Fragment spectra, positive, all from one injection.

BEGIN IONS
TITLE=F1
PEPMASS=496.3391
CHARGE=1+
57.070 3
60.081 12 C3H10N+
71.073 3
86.096 41 C5H12N+
98.984 2
104.107 65 C5H14NO+
125.000 24 C2H6O4P+
184.073 100 C5H15NO4P+
478.329 6 C24H49NO6P+ (H2O lost)
496.339 29 C24H51NO7P+ precursor
END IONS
Level 3: LPC 16:0 | C24H50NO7P | [M+H]+. The spectrum gives chain length, not branching or attachment site. Eluted at 7.8 min.

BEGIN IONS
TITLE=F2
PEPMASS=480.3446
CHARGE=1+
55.054 2
57.034 2
60.081 15 C3H10N+
71.073 9
86.096 70 C5H12N+
98.984 6 H4O4P+
104.107 84 C5H14NO+
125.000 47 C2H6O4P+
165.091 2
181.026 12 C5H10O5P+
184.073 31 C5H15NO4P+
240.099 8 C8H19NO5P+
480.344 100 C24H51NO6P+ precursor
END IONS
The ion is C24H51NO6P+. Likely class: Glycerophospholipids. Confidence 1.00. Eluted at 7.8 min.

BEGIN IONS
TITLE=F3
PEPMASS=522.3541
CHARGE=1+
55.054 3
60.081 15 C3H10N+
69.070 4
71.073 4
81.070 3
86.096 46 C5H12N+
98.984 3
104.107 100 C5H14NO+
125.000 26 C2H6O4P+
184.073 100 C5H15NO4P+
504.343 8 C26H51NO6P+ (H2O lost)
522.354 42 C26H53NO7P+ precursor
END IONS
[M+H]+ of LPC 18:1, C26H52NO7P (rule-based lipid annotation). Eluted at 7.8 min.

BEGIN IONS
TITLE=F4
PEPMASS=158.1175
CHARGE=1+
56.050 43 C3H6N+ (C5H10O2 lost)
69.070 19 C5H9+ (C3H7NO2 lost)
70.065 8 C4H8N+ (C4H8O2 lost)
83.085 3
86.096 40 C5H12N+ (C3H4O2 lost)
102.055 24 C4H8NO2+ (C4H8 lost)
112.112 100 C7H14N+ (CH2O2 lost)
130.123 8 C7H16NO+ (CO lost)
158.117 14 C8H16NO2+ precursor
END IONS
C8H16NO2+; most likely C8H15NO2 as [M+H]+. No structure assigned. Confidence 0.87. Eluted at 7.8 min.
Possible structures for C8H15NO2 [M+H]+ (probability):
- 2-(ethenylamino)-4-methylpentanoic acid, C=CNC(CC(C)C)C(=O)O 0.13
- 2-methyl-4-(2-methylpropyl)-1,3-oxazolidin-5-one, CC(C)CC1NC(C)OC1=O 0.04
- something else 0.83

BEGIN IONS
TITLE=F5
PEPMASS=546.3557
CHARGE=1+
55.054 2
60.081 15 C3H10N+
67.054 4 C5H7+
71.073 5
81.070 4 C6H9+
86.096 47 C5H12N+
91.054 2
93.070 3
95.085 4 C7H11+
98.984 3
104.107 100 C5H14NO+
107.086 2
125.000 24 C2H6O4P+
184.073 87 C5H15NO4P+
487.259 3
528.342 8
546.354 41 C28H53NO7P+ precursor
END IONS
Level 3: LPC 20:3 | C28H52NO7P | [M+H]+. Eluted at 7.8 min.

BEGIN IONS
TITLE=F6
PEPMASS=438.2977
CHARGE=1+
55.054 14
56.050 7
57.034 3
57.070 7
58.065 6
62.060 3
67.054 8
69.070 11
70.065 15
71.086 4
79.054 3 C6H7+
81.070 11 C6H9+
83.086 6 C6H11+
84.081 28 C5H10N+
93.070 4
95.086 8 C7H11+
97.101 4 C7H13+
98.096 4 C6H12N+
98.984 7 H4O4P+
109.101 4
113.071 10
115.086 3
121.101 2
142.026 3 C2H9NO4P+
155.010 10 C3H8O5P+
159.076 12
198.053 3 C5H13NO5P+
266.284 100 C18H36N+ (C3H9O6P lost)
284.294 53 C18H38NO+ (C3H7O5P lost)
364.260 5 C18H39NO4P+ (C3H6O2 lost)
420.286 37 C21H43NO5P+ (H2O lost)
421.307 5
438.297 75 C21H45NO6P+ precursor
END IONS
Tentative: LPE O-16:1 (C21H44NO6P, [M+H]+). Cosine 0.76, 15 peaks. Eluted at 7.7 min.

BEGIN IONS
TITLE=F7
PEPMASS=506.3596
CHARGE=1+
60.081 17 C3H10N+
71.073 9
81.070 2
86.096 75 C5H12N+
98.984 7 H4O4P+
104.107 100 C5H14NO+
125.000 51 C2H6O4P+
181.026 12 C5H10O5P+
184.073 33 C5H15NO4P+
240.099 6 C8H19NO5P+
506.359 92 C26H53NO6P+ precursor
END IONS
C26H53NO6P+; most likely C26H52NO6P as [M+H]+. No structure assigned. Likely class: Glycerophospholipids. Confidence 0.94. Eluted at 7.8 min.

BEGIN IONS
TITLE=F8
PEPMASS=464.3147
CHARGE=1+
55.054 22 C4H7+
56.050 9 C3H6N+
57.070 7 C4H9+
58.065 7 C3H8N+
62.060 4 C2H8NO+
67.054 23 C5H7+
69.070 18 C5H9+
70.065 13 C4H8N+
74.060 3
79.054 7 C6H7+
81.070 25 C6H9+
82.065 6 C5H8N+
83.085 9 C6H11+
84.081 29 C5H10N+
93.070 8 C7H9+
95.085 25 C7H11+
96.080 3
97.101 6 C7H13+
98.984 15 H4O4P+
107.086 5 C8H11+
109.101 9 C8H13+
121.101 3
123.080 4
142.026 5 C2H9NO4P+
149.096 11 C10H13O+
150.067 5
151.075 35 C9H11O2+
155.010 9 C3H8O5P+
173.021 7 C3H10O6P+
191.106 6 C12H15O2+
292.299 93 C20H38N+ (C3H9O6P lost)
310.310 64 C20H40NO+ (C3H7O5P lost)
390.275 7 C20H41NO4P+ (C3H6O2 lost)
428.327 5
446.299 44
464.310 100 C23H47NO6P+ precursor
END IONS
C23H47NO6P+; most likely C23H46NO6P as [M+H]+. No structure assigned. Likely class: Glycerophospholipids. Confidence 0.95. Eluted at 7.8 min.
Possible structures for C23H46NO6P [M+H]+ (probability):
- CCCCCC=CCC=CCCCCCCCCNCCOP(=O)(O)OCC(O)CO (in silico) 0.13
- something else 0.87

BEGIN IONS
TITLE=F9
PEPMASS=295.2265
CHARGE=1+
53.039 12 C4H5+
55.054 25 C4H7+
67.054 44 C5H7+
69.070 36 C5H9+
71.086 11 C5H11+
79.054 30 C6H7+
81.033 58 C5H5O+
81.070 42 C6H9+
83.049 17 C5H7O+
83.085 9 C6H11+
91.054 20 C7H7+
93.070 34 C7H9+
95.049 33 C6H7O+
95.085 20 C7H11+
97.101 7 C7H13+ (C11H18O3 lost)
99.080 9 C6H11O+ (C12H20O2 lost)
105.070 19 C8H9+ (C10H22O3 lost)
107.085 27 C8H11+ (C10H20O3 lost)
109.065 6 C7H9O+ (C11H22O2 lost)
109.101 13 C8H13+ (C10H18O3 lost)
119.085 8 C9H11+ (C9H20O3 lost)
121.101 11 C9H13+ (C9H18O3 lost)
123.116 8 C9H15+ (C9H16O3 lost)
125.096 7 C8H13O+ (C10H18O2 lost)
133.101 16 C10H13+ (C8H18O3 lost)
135.117 12 C10H15+ (C8H16O3 lost)
147.117 10 C11H15+ (C7H16O3 lost)
149.133 8 C11H17+ (C7H14O3 lost)
151.112 38 C10H15O+ (C8H16O2 lost)
161.132 14 C12H17+ (C6H14O3 lost)
165.128 8 C11H17O+ (C7H14O2 lost)
179.143 13 C12H19O+ (C6H12O2 lost)
231.210 9 C17H27+ (CH2O2 + H2O lost)
241.194 6 C18H25+ (3 H2O lost)
259.205 7 C18H27O+ (2 H2O lost)
277.216 100 C18H29O2+ (H2O lost)
END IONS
The ion is C18H31O3+. Confidence 1.00. Eluted at 7.8 min.

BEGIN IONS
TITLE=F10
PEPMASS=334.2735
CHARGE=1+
67.054 7 C5H7+
71.049 10 C4H7O+
79.054 7 C6H7+
81.070 22 C6H9+
85.065 16 C5H9O+
91.054 8 C7H7+
93.070 13 C7H9+
95.085 19 C7H11+
105.070 15 C8H9+
107.085 14 C8H11+
109.101 9 C8H13+
119.085 16 C9H11+
121.101 15 C9H13+
131.085 7 C10H11+
133.101 14 C10H13+
135.117 20 C10H15+ (C11H21NO2 lost)
145.101 12 C11H13+ (C10H23NO2 lost)
147.116 25 C11H15+ (C10H21NO2 lost)
149.132 9 C11H17+ (C10H19NO2 lost)
159.116 19 C12H15+ (C9H21NO2 lost)
161.132 19 C12H17+ (C9H19NO2 lost)
173.132 12 C13H17+ (C8H19NO2 lost)
175.149 7 C13H19+ (C8H17NO2 lost)
185.133 10
187.148 9 C14H19+ (C7H17NO2 lost)
189.127 7 C13H17O+ (C8H19NO lost)
199.148 11
203.143 8 C14H19O+ (C7H17NO lost)
225.163 10
229.195 9 C17H25+ (C4H11NO2 lost)
241.195 10 C18H25+ (C3H11NO2 lost)
255.210 13 C19H27+ (C2H9NO2 lost)
281.226 65 C21H29+ (2 H2O + NH3 lost)
299.236 100 C21H31O+ (H2O + NH3 lost)
317.247 47 C21H33O2+ (NH3 lost)
334.273 67 C21H36NO2+ precursor
END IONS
The ion is C21H36NO2+. Likely class: Steroids and steroid derivatives. Confidence 1.00. Eluted at 7.7 min.

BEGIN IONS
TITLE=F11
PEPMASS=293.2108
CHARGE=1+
55.018 11 C3H3O+
55.054 24 C4H7+
67.054 72 C5H7+
69.070 16 C5H9+
71.085 34 C5H11+
79.054 29 C6H7+
81.033 15 C5H5O+
81.070 90 C6H9+
83.085 9 C6H11+
91.054 28 C7H7+
93.070 22 C7H9+
95.049 63 C6H7O+ (C12H22O2 lost)
95.085 73 C7H11+ (C11H18O3 lost)
97.065 8 C6H9O+ (C12H20O2 lost)
97.101 8 C7H13+ (C11H16O3 lost)
99.080 32 C6H11O+ (C12H18O2 lost)
105.070 13 C8H9+ (C10H20O3 lost)
107.049 12 C7H7O+ (C11H22O2 lost)
107.085 15 C8H11+ (C10H18O3 lost)
109.101 24 C8H13+ (C10H16O3 lost)
119.085 19 C9H11+ (C9H18O3 lost)
121.101 16 C9H13+ (C9H16O3 lost)
123.081 10 C8H11O+ (C10H18O2 lost)
123.117 9 C9H15+ (C9H14O3 lost)
131.086 11 C10H11+ (C8H18O3 lost)
133.101 13 C10H13+ (C8H16O3 lost)
135.116 13 C10H15+ (C8H14O3 lost)
145.101 18 C11H13+ (C7H16O3 lost)
147.080 11 C10H11O+ (C8H18O2 lost)
149.096 10 C10H13O+ (C8H16O2 lost)
151.112 68 C10H15O+ (C8H14O2 lost)
159.117 9 C12H15+ (C6H14O3 lost)
163.112 28 C11H15O+ (C7H14O2 lost)
223.133 12 C13H19O3+ (C5H10 lost)
275.200 25 C18H27O2+ (H2O lost)
293.211 100 C18H29O3+ precursor
END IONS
The ion is C18H29O3+. Likely class: Fatty Acyls. Confidence 1.00. Eluted at 7.8 min.

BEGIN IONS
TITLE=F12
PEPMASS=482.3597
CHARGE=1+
60.081 10 C3H10N+
71.073 3
86.096 27 C5H12N+
98.984 2
104.107 100 C5H14NO+
125.000 15 C2H6O4P+
184.073 15 C5H15NO4P+
482.359 37 C24H53NO6P+ precursor
END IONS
LPC O-16:0, C24H52NO6P, [M+H]+ (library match). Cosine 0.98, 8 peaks. Eluted at 7.8 min.

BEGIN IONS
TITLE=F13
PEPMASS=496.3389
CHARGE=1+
57.070 4
60.081 16 C3H10N+
71.073 5
71.085 3
86.096 49 C5H12N+
98.984 3
104.107 98 C5H14NO+
125.000 26 C2H6O4P+
184.073 100 C5H15NO4P+
478.328 8 C24H49NO6P+ (H2O lost)
496.339 44 C24H51NO7P+ precursor
END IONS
Lipid: LPC 16:0 (C24H50NO7P, [M+H]+). Eluted at 7.8 min.

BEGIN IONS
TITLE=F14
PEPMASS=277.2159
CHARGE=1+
53.039 16 C4H5+
55.018 11 C3H3O+
55.054 28 C4H7+
57.070 8 C4H9+
67.054 62 C5H7+
69.070 38 C5H9+
71.085 19 C5H11+
79.054 58 C6H7+ (C12H22O2 lost)
81.033 54 C5H5O+ (C13H24O lost)
81.070 65 C6H9+ (C12H20O2 lost)
83.049 11 C5H7O+ (C13H22O lost)
83.085 12 C6H11+ (C12H18O2 lost)
91.054 33 C7H7+ (C11H22O2 lost)
93.070 72 C7H9+ (C11H20O2 lost)
95.049 28 C6H7O+ (C12H22O lost)
95.085 39 C7H11+ (C11H18O2 lost)
99.080 15 C6H11O+ (C12H18O lost)
105.070 30 C8H9+ (C10H20O2 lost)
107.085 37 C8H11+ (C10H18O2 lost)
109.065 10 C7H9O+ (C11H20O lost)
109.101 15 C8H13+ (C10H16O2 lost)
119.085 21 C9H11+ (C9H18O2 lost)
121.101 21 C9H13+ (C9H16O2 lost)
125.096 7 C8H13O+ (C10H16O lost)
133.101 21 C10H13+ (C8H16O2 lost)
135.117 27 C10H15+ (C8H14O2 lost)
147.117 11 C11H15+ (C7H14O2 lost)
149.132 14 C11H17+ (C7H12O2 lost)
151.111 39 C10H15O+ (C8H14O lost)
161.132 15 C12H17+ (C6H12O2 lost)
165.127 7 C11H17O+ (C7H12O lost)
179.143 15 C12H19O+ (C6H10O lost)
231.211 7 C17H27+ (CH2O2 lost)
241.194 8 C18H25+ (2 H2O lost)
259.206 11 C18H27O+ (H2O lost)
277.216 100 C18H29O2+ precursor
END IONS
The ion is C18H29O2+. Confidence 1.00. Eluted at 7.8 min.

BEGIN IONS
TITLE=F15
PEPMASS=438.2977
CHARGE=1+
55.054 12
56.050 5
57.070 9
58.065 6
67.054 13
69.070 12
70.065 26
71.085 4
79.054 4 C6H7+
81.070 15 C6H9+
83.085 8 C6H11+
84.081 22 C5H10N+
93.070 4
95.085 14 C7H11+
97.101 5 C7H13+
98.984 8 H4O4P+
107.085 3
109.101 5
113.071 14
114.055 3
115.086 7
119.086 2
121.101 2
142.026 3 C2H9NO4P+
155.010 10 C3H8O5P+
159.076 26
198.052 3 C5H13NO5P+
245.226 3
263.237 3
266.284 100 C18H36N+ (C3H9O6P lost)
284.294 51 C18H38NO+ (C3H7O5P lost)
364.259 5
403.292 2
420.286 35 C21H43NO5P+ (H2O lost)
421.306 11
438.297 73 C21H45NO6P+ precursor
END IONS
Level 3: C21H44NO6P | [M+H]+ | LPE O-16:1 or isomer. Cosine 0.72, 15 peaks. Eluted at 7.8 min.

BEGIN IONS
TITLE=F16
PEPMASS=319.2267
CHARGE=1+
55.054 25 C4H7+
67.054 39 C5H7+
69.070 21 C5H9+
71.049 11 C4H7O+
71.085 100 C5H11+
79.054 41 C6H7+
81.070 39 C6H9+
83.049 15 C5H7O+
91.054 48 C7H7+
93.070 43 C7H9+
95.049 16 C6H7O+
95.085 13 C7H11+
99.080 69 C6H11O+
105.070 38 C8H9+
107.049 18 C7H7O+
107.085 21 C8H11+
117.070 33 C9H9+
119.086 36 C9H11+
123.080 11 C8H11O+ (C12H20O2 lost)
129.070 16 C10H9+ (C10H22O3 lost)
131.086 22 C10H11+ (C10H20O3 lost)
141.070 13 C11H9+ (C9H22O3 lost)
143.085 29 C11H11+ (C9H20O3 lost)
145.101 15 C11H13+ (C9H18O3 lost)
151.111 31 C10H15O+ (C10H16O2 lost)
161.097 11 C11H13O+ (C9H18O2 lost)
169.101 21 C13H13+ (C7H18O3 lost)
185.132 28 C14H17+ (C6H14O3 lost)
187.112 12 C13H15O+ (C7H16O2 lost)
191.143 19 C13H19O+ (C7H12O2 lost)
203.143 19 C14H19O+ (C6H12O2 lost)
205.122 11 C13H17O2+ (C7H14O lost)
217.159 20 C15H21O+ (C5H10O2 lost)
221.153 11 C14H21O2+ (C6H10O lost)
301.216 19 C20H29O2+ (H2O lost)
319.226 33 C20H31O3+ precursor
END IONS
The ion is C20H31O3+. Confidence 1.00. Eluted at 7.8 min.

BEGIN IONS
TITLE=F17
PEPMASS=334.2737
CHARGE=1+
53.995 4
67.054 10 C5H7+
71.049 17
81.070 21 C6H9+
85.065 17
91.026 5
91.054 9 C7H7+
93.070 17 C7H9+
95.085 19 C7H11+
105.070 17 C8H9+
107.085 16 C8H11+
109.101 15 C8H13+
119.086 6 C9H11+
121.101 15 C9H13+
123.140 5
131.086 6 C10H11+
133.101 12 C10H13+
135.117 18 C10H15+ (C11H21NO2 lost)
145.101 11 C11H13+ (C10H23NO2 lost)
145.133 7
147.116 25 C11H15+ (C10H21NO2 lost)
149.050 6
149.132 7
159.117 13 C12H15+ (C9H21NO2 lost)
161.132 10
163.112 6
171.116 9
173.132 12
185.132 10
189.165 10
199.148 11
255.211 13
281.226 70 C21H29+ (2 H2O + NH3 lost)
299.236 100 C21H31O+ (H2O + NH3 lost)
317.246 56 C21H33O2+ (NH3 lost)
334.273 80 C21H36NO2+ precursor
END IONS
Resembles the [M+NH4]+ spectrum of Digitoxigenin (CC12CCC(O)CC1CCC1C2CCC2(C)C(C3=CC(=O)OC3)CCC12O, m/z 392.2795); the precursor differs by -C2H2O2. (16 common, 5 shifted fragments) That gives C21H32O2 ([M+NH4]+). The formula is firmer than the structure. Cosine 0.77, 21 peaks. Eluted at 7.8 min.

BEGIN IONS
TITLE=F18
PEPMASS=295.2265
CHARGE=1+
53.039 10 C4H5+
55.054 21 C4H7+
67.054 43 C5H7+
69.070 31 C5H9+
71.085 23 C5H11+
79.054 36 C6H7+
81.033 37 C5H5O+
81.070 41 C6H9+
83.049 15 C5H7O+
83.086 12 C6H11+
91.054 19 C7H7+
93.070 41 C7H9+
95.049 24 C6H7O+
95.085 24 C7H11+
97.065 7 C6H9O+ (C12H22O2 lost)
97.101 5 C7H13+ (C11H18O3 lost)
99.080 20 C6H11O+ (C12H20O2 lost)
105.070 18 C8H9+ (C10H22O3 lost)
107.085 26 C8H11+ (C10H20O3 lost)
109.101 13 C8H13+ (C10H18O3 lost)
119.085 10 C9H11+ (C9H20O3 lost)
121.101 15 C9H13+ (C9H18O3 lost)
125.096 5 C8H13O+ (C10H18O2 lost)
133.101 13 C10H13+ (C8H18O3 lost)
135.117 18 C10H15+ (C8H16O3 lost)
147.117 8 C11H15+ (C7H16O3 lost)
149.132 9 C11H17+ (C7H14O3 lost)
151.112 31 C10H15O+ (C8H16O2 lost)
161.132 11 C12H17+ (C6H14O3 lost)
177.127 5 C12H17O+ (C6H14O2 lost)
179.143 38 C12H19O+ (C6H12O2 lost)
231.210 6 C17H27+ (CH2O2 + H2O lost)
241.194 7 C18H25+ (3 H2O lost)
259.205 6 C18H27O+ (2 H2O lost)
277.216 100 C18H29O2+ (H2O lost)
295.226 5 C18H31O3+ precursor
END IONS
The ion is C18H31O3+. Confidence 1.00. Eluted at 7.7 min.

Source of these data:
Sample origin: Mus musculus
MS platform: Q Exactive
Project: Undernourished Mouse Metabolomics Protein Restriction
